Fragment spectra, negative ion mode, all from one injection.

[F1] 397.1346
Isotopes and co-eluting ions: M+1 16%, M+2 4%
mz 337.1142 intens 100 "C13H21O10-"
mz 175.0248 intens 94 "C6H7O6-"
mz 379.1250 intens 48 "C15H23O11-"
mz 161.0455 intens 38 "C6H9O5-"
mz 221.1032 intens 36 "C9H17O6-"
mz 335.1349 intens 31 "C14H23O9-"
mz 157.0143 intens 30 "C6H5O5-"
mz 338.1176 intens 8
mz 159.0301 intens 8 "C6H7O5-"
mz 353.1458 intens 6 "C14H25O10-"
mz 361.1136 intens 6 "C15H21O10-"
mz 380.1276 intens 5
mz 336.1391 intens 5
mz 321.1193 intens 4 "C13H21O9-"
mz 176.0281 intens 4
mz 291.1083 intens 4
mz 143.0350 intens 3
mz 317.1241 intens 3
mz 173.0456 intens 3
-> Ion formula C15H25O12-; adduct and structure open. Elutes at 25.4 min. Energy setting: 35.

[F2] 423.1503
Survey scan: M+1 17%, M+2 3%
mz 363.1301 intens 100 "C15H23O10-"
mz 175.0249 intens 58 "C6H7O6-"
mz 405.1407 intens 30 "C17H25O11-"
mz 173.0457 intens 25 "C7H9O5-"
mz 361.1504 intens 15 "C16H25O9-"
mz 157.0142 intens 14 "C6H5O5-"
mz 179.0563 intens 12 "C6H11O6-"
mz 305.1246 intens 10 "C13H21O8-"
mz 387.1293 intens 7 "C17H23O10-"
mz 191.0565 intens 7 "C7H11O6-"
mz 193.0358 intens 4 "C6H9O7-"
mz 347.1369 intens 4
mz 337.0784 intens 3
mz 406.1448 intens 3
-> Ion formula C17H27O12-; adduct and structure open. Elutes at 32.5 min. Energy setting: 35.

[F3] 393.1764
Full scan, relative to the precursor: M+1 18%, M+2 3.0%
mz 347.1712 intens 100 "C16H27O8-"
mz 179.0562 intens 35 "C6H11O6-"
mz 348.1743 intens 6
mz 160.0977 intens 5
mz 241.0015 intens 5
mz 376.1640 intens 4
mz 325.1470 intens 4
-> Ion formula C17H29O10-; adduct and structure open. Elutes at 32.0 min. Energy setting: 35.

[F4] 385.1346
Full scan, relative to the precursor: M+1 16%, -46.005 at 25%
mz 339.1295 intens 100 "C13H23O10-"
-> Ion formula C14H25O12-; adduct and structure open. Class: Organooxygen compounds. This ion alone may not settle the call. Elutes at 24.4 min. Energy setting: 35.

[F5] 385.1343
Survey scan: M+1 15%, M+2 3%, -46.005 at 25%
mz 341.1090 intens 100 "C12H21O11-"
mz 341.1346 intens 65
mz 132.0663 intens 12
mz 141.0042 intens 10 "C2H5O7-"
mz 229.7421 intens 9
mz 116.0797 intens 9
mz 382.9292 intens 8
mz 382.8807 intens 7
mz 131.9534 intens 7
mz 236.2214 intens 7
mz 300.1298 intens 7
mz 131.9426 intens 7
mz 382.9579 intens 7
mz 341.0628 intens 7
mz 181.0469 intens 7
mz 340.9841 intens 6
mz 300.1101 intens 6
mz 116.0695 intens 6
mz 135.0103 intens 6
mz 140.9834 intens 6
-> Ion formula C14H25O12-; adduct and structure open. Class: Organooxygen compounds. This ion alone may not settle the call. Elutes at 25.1 min. Energy setting: 35.

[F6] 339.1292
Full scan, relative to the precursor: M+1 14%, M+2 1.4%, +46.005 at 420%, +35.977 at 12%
mz 207.0873 intens 100 "C8H15O6-"
mz 161.0455 intens 15 "C6H9O5-"
-> Ion formula C13H23O10-; adduct and structure open. Class: Organooxygen compounds. Elutes at 23.2 min. Energy setting: 35.

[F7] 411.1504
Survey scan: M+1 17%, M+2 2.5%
mz 351.1298 intens 100 "C14H23O10-"
mz 175.0248 intens 95 "C6H7O6-"
mz 393.1407 intens 71 "C16H25O11-"
mz 235.1189 intens 47 "C10H19O6-"
mz 349.1506 intens 33 "C15H25O9-"
mz 161.0455 intens 27 "C6H9O5-"
mz 293.1244 intens 13 "C12H21O8-"
mz 352.1333 intens 12
mz 375.1295 intens 12 "C16H23O10-"
mz 394.1438 intens 11
mz 329.0878 intens 11 "C14H17O9-"
mz 169.0144 intens 8 "C7H5O5-"
mz 157.0142 intens 8 "C6H5O5-"
mz 176.0279 intens 8
mz 275.1136 intens 6 "C12H19O7-"
mz 167.0349 intens 5 "C8H7O4-"
mz 305.1237 intens 5 "C13H21O8-"
mz 279.1449 intens 4 "C12H23O7-"
mz 331.1407 intens 4 "C15H23O8-"
mz 350.1531 intens 4
mz 241.0024 intens 4
mz 236.1215 intens 4
-> Ion formula C16H27O12-; adduct and structure open. Elutes at 30.8 min. Energy setting: 35.

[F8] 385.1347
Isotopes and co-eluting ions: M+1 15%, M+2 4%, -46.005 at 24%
mz 339.1298 intens 100 "C13H23O10-"
mz 340.1337 intens 10
-> Ion formula C14H25O12-; adduct and structure open. Class: Organooxygen compounds. This ion alone may not settle the call. Elutes at 21.5 min. Energy setting: 35.

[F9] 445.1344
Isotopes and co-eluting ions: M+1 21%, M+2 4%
mz 385.1132 intens 100 "C17H21O10-"
mz 175.0245 intens 78 "C6H7O6-"
mz 427.1239 intens 64 "C19H23O11-"
mz 269.1026 intens 52 "C13H17O6-"
mz 161.0452 intens 39 "C6H9O5-"
mz 383.1341 intens 25 "C18H23O9-"
mz 386.1165 intens 23
mz 428.1277 intens 16
mz 157.0140 intens 15 "C6H5O5-"
mz 327.1078 intens 15 "C15H19O8-"
mz 409.1126 intens 10 "C19H21O10-"
mz 270.1061 intens 8
mz 159.0297 intens 7 "C6H7O5-"
mz 384.1375 intens 7
mz 176.0279 intens 5
mz 309.0985 intens 4
mz 173.0455 intens 3
mz 339.1071 intens 3
mz 203.0711 intens 3
-> Ion formula C19H25O12-; adduct and structure open. Class: Organooxygen compounds. Elutes at 33.9 min. Energy setting: 35.

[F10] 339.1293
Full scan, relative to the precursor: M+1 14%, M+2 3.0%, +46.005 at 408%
mz 207.0875 intens 100 "C8H15O6-"
mz 161.0456 intens 13 "C6H9O5-"
mz 208.0910 intens 6
-> Ion formula C13H23O10-; adduct and structure open. Elutes at 21.8 min. Energy setting: 35.

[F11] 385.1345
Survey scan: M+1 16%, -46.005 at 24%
mz 339.1298 intens 100 "C13H23O10-"
mz 340.1339 intens 18
-> Ion formula C14H25O12-; adduct and structure open. Class: Organooxygen compounds. This ion alone may not settle the call. Elutes at 23.3 min. Energy setting: 35.

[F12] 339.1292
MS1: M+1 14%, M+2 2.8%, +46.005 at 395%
mz 207.0873 intens 100 "C8H15O6-"
mz 161.0455 intens 16 "C6H9O5-"
-> Ion formula C13H23O10-; adduct and structure open. Class: Organooxygen compounds. Elutes at 25.0 min. Energy setting: 35.

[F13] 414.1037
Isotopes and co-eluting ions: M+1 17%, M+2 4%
mz 252.0516 intens 100 "C11H10NO6-"
mz 136.0405 intens 28 "C7H6NO2-"
mz 396.0947 intens 15 "C17H18NO10-"
mz 234.0411 intens 15 "C11H8NO5-"
mz 298.0936 intens 11 "C13H16NO7-"
mz 253.0551 intens 6
mz 368.1648 intens 4
mz 299.0775 intens 4 "C13H15O8-"
mz 137.0245 intens 3
-> Ion C17H20NO11-, likely [M-H]- of C17H21NO11; structure open. Class: Carboxylic acids and derivatives. Elutes at 34.2 min. Energy setting: 35.

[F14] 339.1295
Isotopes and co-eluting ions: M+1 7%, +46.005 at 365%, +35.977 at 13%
mz 207.0874 intens 100 "C8H15O6-"
mz 161.0456 intens 16 "C6H9O5-"
mz 293.0879 intens 3
-> Ion C13H23O10-, likely [M-H]- of C13H24O10; structure open. Class: Organooxygen compounds. Elutes at 24.1 min. Energy setting: 35.
Candidates for C13H24O10 [M-H]-, with the chance of each: Gaultherioside, CCOC1OC(COC2OCC(O)C(O)C2O)C(O)C(O)C1O: 0.06; CCOC1OC(COC2OCC(O)(CO)C2O)C(O)C(O)C1O (in silico): 0.06; something else: 0.88

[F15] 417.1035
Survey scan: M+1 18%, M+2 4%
mz 152.0112 intens 100 "C7H4O4-•"
mz 241.0715 intens 93 "C11H13O6-"
mz 285.0611 intens 76 "C12H13O8-"
mz 417.1034 intens 71 "C17H21O12- (precursor)"
mz 179.0347 intens 41 "C9H7O4-"
mz 151.0398 intens 38 "C8H7O3-"
mz 163.0398 intens 34 "C9H7O3-"
mz 153.0191 intens 17 "C7H5O4-"
mz 177.0189 intens 15 "C9H5O4-"
mz 267.0505 intens 13 "C12H11O7-"
mz 175.0398 intens 7 "C10H7O3-"
mz 373.1128 intens 7 "C16H21O10-"
mz 193.0506 intens 5 "C10H9O4-"
mz 399.0931 intens 4 "C17H19O11-"
mz 207.0301 intens 4
-> Ion C17H21O12-, likely [M-H]- of C17H22O12; structure open. Class: Organooxygen compounds. Elutes at 35.0 min. Energy setting: 35.

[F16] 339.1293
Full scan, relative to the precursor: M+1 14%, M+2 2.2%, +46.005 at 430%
mz 207.0874 intens 100 "C8H15O6-"
mz 161.0455 intens 12 "C6H9O5-"
mz 208.0909 intens 6
-> Ion formula C13H23O10-; adduct and structure open. Class: Organooxygen compounds. Elutes at 20.8 min. Energy setting: 35.

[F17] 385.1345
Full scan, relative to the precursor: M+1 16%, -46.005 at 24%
mz 341.1087 intens 100 "C12H21O11-"
mz 341.1353 intens 45
mz 374.9109 intens 9
mz 203.8457 intens 6
mz 341.2171 intens 5
mz 220.8102 intens 5
mz 265.1394 intens 5
mz 181.0152 intens 5 "C8H5O5-"
mz 101.9074 intens 4
mz 265.2141 intens 4
mz 341.0365 intens 4
mz 102.8581 intens 4
mz 152.9933 intens 4
mz 220.7812 intens 4
mz 104.0415 intens 4
mz 177.0266 intens 4
mz 114.9493 intens 4
mz 183.8893 intens 4
mz 260.9908 intens 4
mz 341.2591 intens 3
mz 102.8681 intens 3
-> Ion formula C14H25O12-; adduct and structure open. Class: Organooxygen compounds. This ion alone may not settle the call. Elutes at 21.7 min. Energy setting: 35.

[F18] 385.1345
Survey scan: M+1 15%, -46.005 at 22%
mz 339.1299 intens 100 "C13H23O10-"
mz 340.1339 intens 17
-> Ion formula C14H25O12-; adduct and structure open. Class: Organooxygen compounds. This ion alone may not settle the call. Elutes at 22.3 min. Energy setting: 35.

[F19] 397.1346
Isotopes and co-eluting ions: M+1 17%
mz 337.1142 intens 100 "C13H21O10-"
mz 379.1248 intens 83 "C15H23O11-"
mz 335.1351 intens 43 "C14H23O9-"
mz 175.0251 intens 26 "C6H7O6-"
mz 221.1032 intens 25 "C9H17O6-"
mz 157.0143 intens 12 "C6H5O5-"
mz 361.1152 intens 10 "C15H21O10-"
mz 161.0455 intens 10 "C6H9O5-"
mz 379.1591 intens 9
mz 125.9113 intens 5
mz 290.9355 intens 4
mz 291.0253 intens 3
mz 221.0894 intens 3
-> Ion formula C15H25O12-; adduct and structure open. Elutes at 26.5 min. Energy setting: 35.

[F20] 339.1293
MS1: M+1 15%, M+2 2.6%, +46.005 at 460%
mz 207.0873 intens 100 "C8H15O6-"
mz 161.0455 intens 16 "C6H9O5-"
-> Ion formula C13H23O10-; adduct and structure open. Elutes at 22.3 min. Energy setting: 35.

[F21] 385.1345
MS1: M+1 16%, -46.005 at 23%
mz 339.1299 intens 100 "C13H23O10-"
mz 340.1338 intens 10
-> Ion formula C14H25O12-; adduct and structure open. Class: Organooxygen compounds. This ion alone may not settle the call. Elutes at 20.6 min. Energy setting: 35.

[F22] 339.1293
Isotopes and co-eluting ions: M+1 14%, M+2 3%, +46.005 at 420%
mz 207.0873 intens 100 "C8H15O6-"
mz 161.0455 intens 16 "C6H9O5-"
-> Ion formula C13H23O10-; adduct and structure open. Class: Organooxygen compounds. Elutes at 20.4 min. Energy setting: 35.

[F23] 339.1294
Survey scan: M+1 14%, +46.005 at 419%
mz 207.0873 intens 100 "C8H15O6-"
mz 161.0455 intens 15 "C6H9O5-"
mz 208.0907 intens 3
-> Ion formula C13H23O10-; adduct and structure open. Class: Organooxygen compounds. Elutes at 21.4 min. Energy setting: 35.

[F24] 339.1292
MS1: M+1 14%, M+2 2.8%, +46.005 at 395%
mz 207.0874 intens 100 "C8H15O6-"
mz 161.0456 intens 13 "C6H9O5-"
mz 208.0909 intens 6
-> Ion formula C13H23O10-; adduct and structure open. Class: Organooxygen compounds. Elutes at 25.1 min. Energy setting: 35.

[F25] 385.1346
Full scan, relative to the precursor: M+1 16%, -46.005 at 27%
mz 339.1295 intens 100 "C13H23O10-"
-> Ion formula C14H25O12-; adduct and structure open. Class: Organooxygen compounds. This ion alone may not settle the call. Elutes at 25.2 min. Energy setting: 35.

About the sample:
Listed for the study as a whole: Petroselinum crispum, blank sample
Acquired on: LTQ-FT (Thermo Fisher Scientific)
This injection: treatment: cultivation shelf grown; cultivar: Paramount; organism: Petroselinum crispum; tissue: root
Data set: LC-MS analysis of parsley
